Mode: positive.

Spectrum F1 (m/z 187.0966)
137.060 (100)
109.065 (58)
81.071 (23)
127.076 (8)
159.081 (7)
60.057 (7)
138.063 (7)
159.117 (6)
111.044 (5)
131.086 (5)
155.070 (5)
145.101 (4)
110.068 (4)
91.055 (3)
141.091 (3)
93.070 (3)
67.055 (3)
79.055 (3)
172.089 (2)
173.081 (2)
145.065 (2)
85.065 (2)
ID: Ion C9H15O4+, likely [M+H]+ of C9H14O4; structure open. Eluted at 6.5 min.
Assigned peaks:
  155.070 = C8H11O3+
  137.060 = C8H9O2+
  127.076 = C7H11O2+
  111.044 = C6H7O2+
  109.065 = C7H9O+
  81.071 = C6H9+

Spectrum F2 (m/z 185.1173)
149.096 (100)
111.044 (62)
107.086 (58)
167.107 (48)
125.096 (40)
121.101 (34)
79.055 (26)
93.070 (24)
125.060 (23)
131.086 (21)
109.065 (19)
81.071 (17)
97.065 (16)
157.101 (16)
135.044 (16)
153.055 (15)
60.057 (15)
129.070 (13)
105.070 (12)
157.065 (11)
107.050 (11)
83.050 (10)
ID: Ion formula C10H17O3+; adduct and structure open. Eluted at 6.6 min.
Assigned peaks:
  167.107 = C10H15O2+
  149.096 = C10H13O+
  131.086 = C10H11+
  125.096 = C8H13O+
  125.060 = C7H9O2+
  111.044 = C6H7O2+
  109.065 = C7H9O+
  107.086 = C8H11+
  107.050 = C7H7O+
  105.070 = C8H9+
  97.065 = C6H9O+
  93.070 = C7H9+
  83.050 = C5H7O+
  81.071 = C6H9+
  79.055 = C6H7+

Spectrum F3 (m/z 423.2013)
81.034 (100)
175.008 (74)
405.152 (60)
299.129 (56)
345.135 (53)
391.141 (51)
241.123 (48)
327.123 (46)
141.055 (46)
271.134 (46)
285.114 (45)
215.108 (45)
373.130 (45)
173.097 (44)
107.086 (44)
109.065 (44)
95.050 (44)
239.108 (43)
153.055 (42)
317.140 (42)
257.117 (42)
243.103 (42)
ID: Ion C22H31O8+, likely [M+H]+ of C22H30O8; structure open. Eluted at 6.6 min.
Assigned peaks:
  345.135 = C19H21O6+
  327.123 = C19H19O5+
  317.140 = C18H21O5+
  271.134 = C17H19O3+
  257.117 = C16H17O3+
  243.103 = C15H15O3+
  241.123 = C16H17O2+
  215.108 = C14H15O2+
  173.097 = C12H13O+
  153.055 = C8H9O3+
  141.055 = C7H9O3+
  109.065 = C7H9O+
  107.086 = C8H11+
  95.050 = C6H7O+
  81.034 = C5H5O+

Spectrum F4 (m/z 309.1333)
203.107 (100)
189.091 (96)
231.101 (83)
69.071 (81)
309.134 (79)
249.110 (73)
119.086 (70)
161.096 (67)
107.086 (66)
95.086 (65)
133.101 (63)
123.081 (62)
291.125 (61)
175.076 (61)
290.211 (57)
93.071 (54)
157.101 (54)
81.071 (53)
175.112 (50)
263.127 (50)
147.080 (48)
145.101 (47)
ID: Ion C16H21O6+, likely [M+H]+ of C16H20O6; structure open. Eluted at 6.6 min.
Assigned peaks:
  309.134 = precursor
  203.107 = C13H15O2+
  189.091 = C12H13O2+
  175.112 = C12H15O+
  175.076 = C11H11O2+
  161.096 = C11H13O+
  157.101 = C12H13+
  147.080 = C10H11O+
  145.101 = C11H13+
  119.086 = C9H11+
  107.086 = C8H11+
  95.086 = C7H11+
  93.071 = C7H9+
  81.071 = C6H9+
  69.071 = C5H9+

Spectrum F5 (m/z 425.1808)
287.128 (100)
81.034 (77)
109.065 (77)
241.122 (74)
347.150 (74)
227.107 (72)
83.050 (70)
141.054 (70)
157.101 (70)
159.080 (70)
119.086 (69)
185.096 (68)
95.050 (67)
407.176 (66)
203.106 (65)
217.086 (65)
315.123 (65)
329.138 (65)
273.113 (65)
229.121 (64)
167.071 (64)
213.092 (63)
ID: Ion formula C21H29O9+; adduct and structure open. Eluted at 6.6 min.
Assigned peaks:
  347.150 = C19H23O6+
  315.123 = C18H19O5+
  287.128 = C17H19O4+
  273.113 = C16H17O4+
  227.107 = C15H15O2+
  213.092 = C14H13O2+
  185.096 = C13H13O+
  167.071 = C9H11O3+
  159.080 = C11H11O+
  141.054 = C7H9O3+
  119.086 = C9H11+
  109.065 = C7H9O+
  95.050 = C6H7O+
  83.050 = C5H7O+
  81.034 = C5H5O+

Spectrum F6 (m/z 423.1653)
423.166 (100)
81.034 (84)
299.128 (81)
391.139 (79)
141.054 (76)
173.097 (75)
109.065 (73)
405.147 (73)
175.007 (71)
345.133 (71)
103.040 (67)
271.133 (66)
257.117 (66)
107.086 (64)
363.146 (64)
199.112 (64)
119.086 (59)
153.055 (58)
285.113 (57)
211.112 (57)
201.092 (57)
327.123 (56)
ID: Ion formula C21H27O9+; adduct and structure open. Eluted at 6.6 min.
Assigned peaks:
  423.166 = precursor
  391.139 = C20H23O8+
  363.146 = C19H23O7+
  327.123 = C19H19O5+
  299.128 = C18H19O4+
  285.113 = C17H17O4+
  271.133 = C17H19O3+
  211.112 = C15H15O+
  201.092 = C13H13O2+
  199.112 = C14H15O+
  173.097 = C12H13O+
  153.055 = C8H9O3+
  141.054 = C7H9O3+
  119.086 = C9H11+
  109.065 = C7H9O+
  107.086 = C8H11+
  103.040 = C4H7O3+
  81.034 = C5H5O+

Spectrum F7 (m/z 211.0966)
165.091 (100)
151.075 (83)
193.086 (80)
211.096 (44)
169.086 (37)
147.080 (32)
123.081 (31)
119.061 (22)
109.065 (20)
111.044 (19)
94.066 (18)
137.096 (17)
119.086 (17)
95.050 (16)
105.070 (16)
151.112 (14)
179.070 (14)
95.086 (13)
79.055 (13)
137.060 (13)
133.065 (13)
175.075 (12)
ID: Ion C11H15O4+, likely [M+H]+ of C11H14O4; structure open. Eluted at 6.7 min.
Assigned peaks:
  211.096 = precursor
  193.086 = C11H13O3+
  179.070 = C10H11O3+
  175.075 = C11H11O2+
  169.086 = C9H13O3+
  165.091 = C10H13O2+
  151.075 = C9H11O2+
  147.080 = C10H11O+
  137.096 = C9H13O+
  137.060 = C8H9O2+
  133.065 = C9H9O+
  119.086 = C9H11+
  111.044 = C6H7O2+
  109.065 = C7H9O+
  105.070 = C8H9+
  95.086 = C7H11+
  95.050 = C6H7O+
  79.055 = C6H7+

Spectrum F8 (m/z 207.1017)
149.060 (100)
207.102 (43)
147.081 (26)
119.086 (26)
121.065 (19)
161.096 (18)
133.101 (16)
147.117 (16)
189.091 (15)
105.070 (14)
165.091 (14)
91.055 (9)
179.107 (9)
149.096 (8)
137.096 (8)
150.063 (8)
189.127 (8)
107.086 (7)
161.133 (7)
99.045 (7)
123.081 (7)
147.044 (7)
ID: Ion formula C12H15O3+; adduct and structure open. Eluted at 6.7 min.
Assigned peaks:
  207.102 = precursor
  189.091 = C12H13O2+
  179.107 = C11H15O2+
  165.091 = C10H13O2+
  161.096 = C11H13O+
  149.096 = C10H13O+
  149.060 = C9H9O2+
  147.081 = C10H11O+
  147.044 = C9H7O2+
  137.096 = C9H13O+
  121.065 = C8H9O+
  119.086 = C9H11+
  107.086 = C8H11+
  105.070 = C8H9+
  99.045 = C5H7O2+
  91.055 = C7H7+

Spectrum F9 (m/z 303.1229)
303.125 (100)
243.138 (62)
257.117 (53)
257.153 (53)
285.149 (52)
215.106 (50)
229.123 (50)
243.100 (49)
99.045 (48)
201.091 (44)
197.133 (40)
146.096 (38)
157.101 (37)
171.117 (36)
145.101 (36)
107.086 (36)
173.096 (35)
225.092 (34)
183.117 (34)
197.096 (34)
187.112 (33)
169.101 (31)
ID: Ion formula C17H19O5+; adduct and structure open. Eluted at 6.8 min.
Assigned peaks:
  303.125 = precursor
  229.123 = C15H17O2+
  225.092 = C15H13O2+
  201.091 = C13H13O2+
  197.133 = C15H17+
  197.096 = C14H13O+
  187.112 = C13H15O+
  183.117 = C14H15+
  173.096 = C12H13O+
  171.117 = C13H15+
  169.101 = C13H13+
  157.101 = C12H13+
  145.101 = C11H13+
  107.086 = C8H11+
  99.045 = C5H7O2+

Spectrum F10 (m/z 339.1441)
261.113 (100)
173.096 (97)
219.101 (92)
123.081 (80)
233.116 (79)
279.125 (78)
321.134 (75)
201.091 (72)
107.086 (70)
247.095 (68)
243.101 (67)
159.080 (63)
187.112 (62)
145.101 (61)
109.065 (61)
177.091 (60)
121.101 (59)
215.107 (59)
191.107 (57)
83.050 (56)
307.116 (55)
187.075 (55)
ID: Ion C17H23O7+, likely [M+H]+ of C17H22O7; structure open. Eluted at 6.9 min.
Assigned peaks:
  321.134 = C17H21O6+
  261.113 = C15H17O4+
  219.101 = C13H15O3+
  215.107 = C14H15O2+
  201.091 = C13H13O2+
  191.107 = C12H15O2+
  187.112 = C13H15O+
  177.091 = C11H13O2+
  173.096 = C12H13O+
  159.080 = C11H11O+
  145.101 = C11H13+
  109.065 = C7H9O+
  107.086 = C8H11+
  83.050 = C5H7O+

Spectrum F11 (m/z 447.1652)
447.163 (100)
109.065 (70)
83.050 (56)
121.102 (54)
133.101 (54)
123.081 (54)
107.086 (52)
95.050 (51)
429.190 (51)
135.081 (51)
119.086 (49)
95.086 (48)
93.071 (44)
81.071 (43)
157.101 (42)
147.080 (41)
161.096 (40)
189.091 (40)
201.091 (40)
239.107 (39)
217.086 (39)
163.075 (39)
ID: Ion formula C23H27O9+; adduct and structure open. Eluted at 6.9 min.
Assigned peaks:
  447.163 = precursor
  239.107 = C16H15O2+
  217.086 = C13H13O3+
  201.091 = C13H13O2+
  189.091 = C12H13O2+
  163.075 = C10H11O2+
  161.096 = C11H13O+
  157.101 = C12H13+
  147.080 = C10H11O+
  135.081 = C9H11O+
  119.086 = C9H11+
  109.065 = C7H9O+
  107.086 = C8H11+
  95.086 = C7H11+
  95.050 = C6H7O+
  93.071 = C7H9+
  83.050 = C5H7O+
  81.071 = C6H9+

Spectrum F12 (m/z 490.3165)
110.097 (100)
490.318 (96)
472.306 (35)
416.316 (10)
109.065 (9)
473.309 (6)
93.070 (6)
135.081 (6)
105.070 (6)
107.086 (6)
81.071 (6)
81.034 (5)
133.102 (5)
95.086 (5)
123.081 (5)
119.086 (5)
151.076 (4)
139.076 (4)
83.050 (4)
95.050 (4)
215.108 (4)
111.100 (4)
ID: Ion formula C28H44NO6+; adduct and structure open. Eluted at 6.9 min.
Assigned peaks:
  490.318 = precursor
  472.306 = C28H42NO5+
  416.316 = C26H42NO3+
  215.108 = C14H15O2+
  151.076 = C9H11O2+
  139.076 = C8H11O2+
  135.081 = C9H11O+
  119.086 = C9H11+
  110.097 = C7H12N+
  109.065 = C7H9O+
  107.086 = C8H11+
  105.070 = C8H9+
  95.086 = C7H11+
  95.050 = C6H7O+
  93.070 = C7H9+
  83.050 = C5H7O+
  81.071 = C6H9+
  81.034 = C5H5O+

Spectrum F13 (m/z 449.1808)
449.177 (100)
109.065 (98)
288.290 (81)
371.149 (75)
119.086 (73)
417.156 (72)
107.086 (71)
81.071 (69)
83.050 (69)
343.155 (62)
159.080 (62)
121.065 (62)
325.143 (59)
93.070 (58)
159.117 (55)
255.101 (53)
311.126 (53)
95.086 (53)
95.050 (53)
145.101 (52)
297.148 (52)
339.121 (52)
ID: Ion C23H29O9+, likely [M+H]+ of C23H28O9; structure open. Eluted at 7.0 min.
Assigned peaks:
  449.177 = precursor
  417.156 = C22H25O8+
  371.149 = C21H23O6+
  343.155 = C20H23O5+
  325.143 = C20H21O4+
  159.117 = C12H15+
  159.080 = C11H11O+
  145.101 = C11H13+
  121.065 = C8H9O+
  119.086 = C9H11+
  109.065 = C7H9O+
  107.086 = C8H11+
  95.086 = C7H11+
  95.050 = C6H7O+
  93.070 = C7H9+
  83.050 = C5H7O+
  81.071 = C6H9+

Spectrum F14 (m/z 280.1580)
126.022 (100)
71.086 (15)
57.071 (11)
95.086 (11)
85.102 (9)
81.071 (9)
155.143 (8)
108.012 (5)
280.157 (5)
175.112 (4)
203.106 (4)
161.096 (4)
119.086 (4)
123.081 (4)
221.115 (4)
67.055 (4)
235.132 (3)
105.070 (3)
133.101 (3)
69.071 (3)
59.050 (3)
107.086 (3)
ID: Ion C12H26NO4S+, likely [M+H]+ of C12H25NO4S; structure open. Eluted at 7.3 min.
Assigned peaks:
  280.157 = precursor
  175.112 = C12H15O+
  161.096 = C11H13O+
  155.143 = C10H19O+
  126.022 = C2H8NO3S+
  108.012 = C2H6NO2S+
  95.086 = C7H11+
  85.102 = C6H13+
  81.071 = C6H9+
  71.086 = C5H11+
  57.071 = C4H9+

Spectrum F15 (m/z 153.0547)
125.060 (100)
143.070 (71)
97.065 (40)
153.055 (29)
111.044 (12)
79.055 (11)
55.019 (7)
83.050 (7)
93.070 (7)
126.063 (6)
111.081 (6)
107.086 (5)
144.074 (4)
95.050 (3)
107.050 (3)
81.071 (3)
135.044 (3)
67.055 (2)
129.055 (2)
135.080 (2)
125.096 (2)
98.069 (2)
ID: Ion formula C8H9O3+; adduct and structure open. Eluted at 7.3 min.
Assigned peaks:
  153.055 = precursor
  125.060 = C7H9O2+
  111.044 = C6H7O2+
  97.065 = C6H9O+
  83.050 = C5H7O+
  79.055 = C6H7+
  55.019 = C3H3O+

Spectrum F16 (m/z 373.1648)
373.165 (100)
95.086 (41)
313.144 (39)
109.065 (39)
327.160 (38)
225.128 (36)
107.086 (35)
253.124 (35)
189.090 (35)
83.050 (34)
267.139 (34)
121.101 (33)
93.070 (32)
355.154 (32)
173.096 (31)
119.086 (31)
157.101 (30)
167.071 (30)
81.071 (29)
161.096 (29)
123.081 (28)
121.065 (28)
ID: Ion formula C21H25O6+; adduct and structure open. Eluted at 7.3 min.
Assigned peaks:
  373.165 = precursor
  327.160 = C20H23O4+
  313.144 = C19H21O4+
  267.139 = C18H19O2+
  225.128 = C16H17O+
  173.096 = C12H13O+
  167.071 = C9H11O3+
  161.096 = C11H13O+
  157.101 = C12H13+
  121.065 = C8H9O+
  119.086 = C9H11+
  109.065 = C7H9O+
  107.086 = C8H11+
  95.086 = C7H11+
  93.070 = C7H9+
  83.050 = C5H7O+
  81.071 = C6H9+

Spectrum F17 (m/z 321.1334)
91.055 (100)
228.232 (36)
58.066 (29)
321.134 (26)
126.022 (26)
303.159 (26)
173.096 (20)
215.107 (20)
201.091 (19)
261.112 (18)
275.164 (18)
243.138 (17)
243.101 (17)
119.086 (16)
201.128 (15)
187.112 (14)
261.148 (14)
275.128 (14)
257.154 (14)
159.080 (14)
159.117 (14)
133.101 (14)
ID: Ion C17H21O6+, likely [M+H]+ of C17H20O6; structure open. Eluted at 7.4 min.
Assigned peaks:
  321.134 = precursor
  275.128 = C16H19O4+
  261.112 = C15H17O4+
  215.107 = C14H15O2+
  201.128 = C14H17O+
  201.091 = C13H13O2+
  187.112 = C13H15O+
  173.096 = C12H13O+
  159.117 = C12H15+
  159.080 = C11H11O+
  119.086 = C9H11+
  91.055 = C7H7+
Chance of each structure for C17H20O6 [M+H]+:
  14% Oidiolactone A, COC1OC(=O)C=C2C3(C)CCCC4(C)C(=O)OC(C43)C3OC213
  4% Oidiolactone I, COC(=O)C=C1C2(C)CCCC3(C)C(=O)OC(C32)C2OC12C=O
  82% not listed

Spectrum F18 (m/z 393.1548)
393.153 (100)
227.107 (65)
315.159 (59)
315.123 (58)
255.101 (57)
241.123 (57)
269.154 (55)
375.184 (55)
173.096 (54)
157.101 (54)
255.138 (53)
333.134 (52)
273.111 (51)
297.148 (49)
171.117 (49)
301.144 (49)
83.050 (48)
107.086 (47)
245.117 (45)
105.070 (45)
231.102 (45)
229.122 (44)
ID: Ion formula C20H25O8+; adduct and structure open. Eluted at 7.4 min.
Assigned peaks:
  393.153 = precursor
  333.134 = C18H21O6+
  315.159 = C19H23O4+
  315.123 = C18H19O5+
  301.144 = C18H21O4+
  297.148 = C19H21O3+
  269.154 = C18H21O2+
  255.138 = C17H19O2+
  241.123 = C16H17O2+
  231.102 = C14H15O3+
  229.122 = C15H17O2+
  227.107 = C15H15O2+
  173.096 = C12H13O+
  171.117 = C13H15+
  157.101 = C12H13+
  107.086 = C8H11+
  105.070 = C8H9+
  83.050 = C5H7O+

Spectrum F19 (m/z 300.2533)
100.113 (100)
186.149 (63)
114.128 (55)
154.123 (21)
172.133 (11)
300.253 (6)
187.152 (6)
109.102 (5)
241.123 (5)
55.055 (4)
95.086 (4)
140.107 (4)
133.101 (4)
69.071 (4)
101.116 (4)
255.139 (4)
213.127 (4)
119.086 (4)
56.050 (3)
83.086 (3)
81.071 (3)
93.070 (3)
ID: Ion formula C17H34NO3+; adduct and structure open. Eluted at 7.4 min.
Assigned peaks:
  300.253 = precursor
  186.149 = C10H20NO2+
  172.133 = C9H18NO2+
  154.123 = C9H16NO+
  140.107 = C8H14NO+
  114.128 = C7H16N+
  109.102 = C8H13+
  100.113 = C6H14N+
  95.086 = C7H11+
  55.055 = C4H7+

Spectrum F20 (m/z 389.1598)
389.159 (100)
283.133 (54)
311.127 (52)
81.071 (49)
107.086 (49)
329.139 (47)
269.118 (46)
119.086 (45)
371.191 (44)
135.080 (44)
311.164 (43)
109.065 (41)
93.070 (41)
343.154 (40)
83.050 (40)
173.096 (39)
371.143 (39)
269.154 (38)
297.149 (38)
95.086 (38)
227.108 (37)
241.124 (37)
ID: Ion formula C21H25O7+; adduct and structure open. Eluted at 7.4 min.
Assigned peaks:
  389.159 = precursor
  343.154 = C20H23O5+
  329.139 = C19H21O5+
  311.164 = C20H23O3+
  297.149 = C19H21O3+
  283.133 = C18H19O3+
  269.154 = C18H21O2+
  269.118 = C17H17O3+
  241.124 = C16H17O2+
  227.108 = C15H15O2+
  173.096 = C12H13O+
  135.080 = C9H11O+
  119.086 = C9H11+
  109.065 = C7H9O+
  107.086 = C8H11+
  95.086 = C7H11+
  93.070 = C7H9+
  83.050 = C5H7O+
  81.071 = C6H9+

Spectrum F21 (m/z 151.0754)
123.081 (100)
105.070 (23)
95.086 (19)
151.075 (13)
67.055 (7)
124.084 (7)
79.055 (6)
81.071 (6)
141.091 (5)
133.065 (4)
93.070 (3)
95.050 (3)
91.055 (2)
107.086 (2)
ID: Ion formula C9H11O2+; adduct and structure open. Eluted at 7.6 min.
Assigned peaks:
  151.075 = precursor
  105.070 = C8H9+
  95.086 = C7H11+
  81.071 = C6H9+
  79.055 = C6H7+
  67.055 = C5H7+

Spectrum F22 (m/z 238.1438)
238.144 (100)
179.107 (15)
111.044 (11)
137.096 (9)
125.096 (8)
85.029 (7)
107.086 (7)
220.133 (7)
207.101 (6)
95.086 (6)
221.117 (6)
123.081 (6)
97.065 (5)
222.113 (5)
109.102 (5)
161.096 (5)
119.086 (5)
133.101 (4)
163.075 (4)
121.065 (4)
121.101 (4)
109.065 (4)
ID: Ion formula C13H20NO3+; adduct and structure open. Eluted at 7.7 min.
Assigned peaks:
  238.144 = precursor
  222.113 = C12H16NO3+
  221.117 = C13H17O3+
  207.101 = C12H15O3+
  179.107 = C11H15O2+
  163.075 = C10H11O2+
  161.096 = C11H13O+
  137.096 = C9H13O+
  125.096 = C8H13O+
  121.065 = C8H9O+
  119.086 = C9H11+
  111.044 = C6H7O2+
  109.102 = C8H13+
  109.065 = C7H9O+
  107.086 = C8H11+
  97.065 = C6H9O+
  95.086 = C7H11+
  85.029 = C4H5O2+

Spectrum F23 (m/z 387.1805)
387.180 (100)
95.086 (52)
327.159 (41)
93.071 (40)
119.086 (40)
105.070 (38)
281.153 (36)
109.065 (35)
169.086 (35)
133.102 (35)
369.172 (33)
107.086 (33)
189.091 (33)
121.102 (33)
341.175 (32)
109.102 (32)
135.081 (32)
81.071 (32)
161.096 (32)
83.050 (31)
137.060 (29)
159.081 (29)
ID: Ion formula C22H27O6+; adduct and structure open. Eluted at 7.8 min.
Assigned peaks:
  387.180 = precursor
  369.172 = C22H25O5+
  341.175 = C21H25O4+
  281.153 = C19H21O2+
  189.091 = C12H13O2+
  169.086 = C9H13O3+
  161.096 = C11H13O+
  159.081 = C11H11O+
  137.060 = C8H9O2+
  135.081 = C9H11O+
  119.086 = C9H11+
  109.102 = C8H13+
  109.065 = C7H9O+
  107.086 = C8H11+
  105.070 = C8H9+
  95.086 = C7H11+
  93.071 = C7H9+
  83.050 = C5H7O+
  81.071 = C6H9+

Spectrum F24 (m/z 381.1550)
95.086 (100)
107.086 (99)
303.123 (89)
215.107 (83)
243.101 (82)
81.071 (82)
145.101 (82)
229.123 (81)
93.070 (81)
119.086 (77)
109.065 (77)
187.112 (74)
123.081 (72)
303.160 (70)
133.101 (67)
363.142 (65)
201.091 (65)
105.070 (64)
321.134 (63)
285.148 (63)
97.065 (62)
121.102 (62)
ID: Ion C19H25O8+, likely [M+H]+ of C19H24O8; structure open. Eluted at 7.8 min.
Assigned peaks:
  321.134 = C17H21O6+
  303.160 = C18H23O4+
  303.123 = C17H19O5+
  285.148 = C18H21O3+
  229.123 = C15H17O2+
  215.107 = C14H15O2+
  201.091 = C13H13O2+
  187.112 = C13H15O+
  145.101 = C11H13+
  119.086 = C9H11+
  109.065 = C7H9O+
  107.086 = C8H11+
  105.070 = C8H9+
  97.065 = C6H9O+
  95.086 = C7H11+
  93.070 = C7H9+
  81.071 = C6H9+

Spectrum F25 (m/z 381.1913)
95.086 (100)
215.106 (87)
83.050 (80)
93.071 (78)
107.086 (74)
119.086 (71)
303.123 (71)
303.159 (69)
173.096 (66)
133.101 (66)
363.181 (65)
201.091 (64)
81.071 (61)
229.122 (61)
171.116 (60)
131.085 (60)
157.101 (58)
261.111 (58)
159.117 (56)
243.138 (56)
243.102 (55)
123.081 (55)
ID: Ion C20H29O7+, likely [M+H]+ of C20H28O7; structure open. Eluted at 7.8 min.
Assigned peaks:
  363.181 = C20H27O6+
  303.159 = C18H23O4+
  303.123 = C17H19O5+
  243.138 = C16H19O2+
  229.122 = C15H17O2+
  215.106 = C14H15O2+
  201.091 = C13H13O2+
  173.096 = C12H13O+
  159.117 = C12H15+
  157.101 = C12H13+
  131.085 = C10H11+
  119.086 = C9H11+
  107.086 = C8H11+
  95.086 = C7H11+
  93.071 = C7H9+
  83.050 = C5H7O+
  81.071 = C6H9+

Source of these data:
Listed for the study as a whole: Synechococcus, environmental samples
Mass spectrometer: Q Exactive
Sample metadata: method: Pos mode, MS2
Project: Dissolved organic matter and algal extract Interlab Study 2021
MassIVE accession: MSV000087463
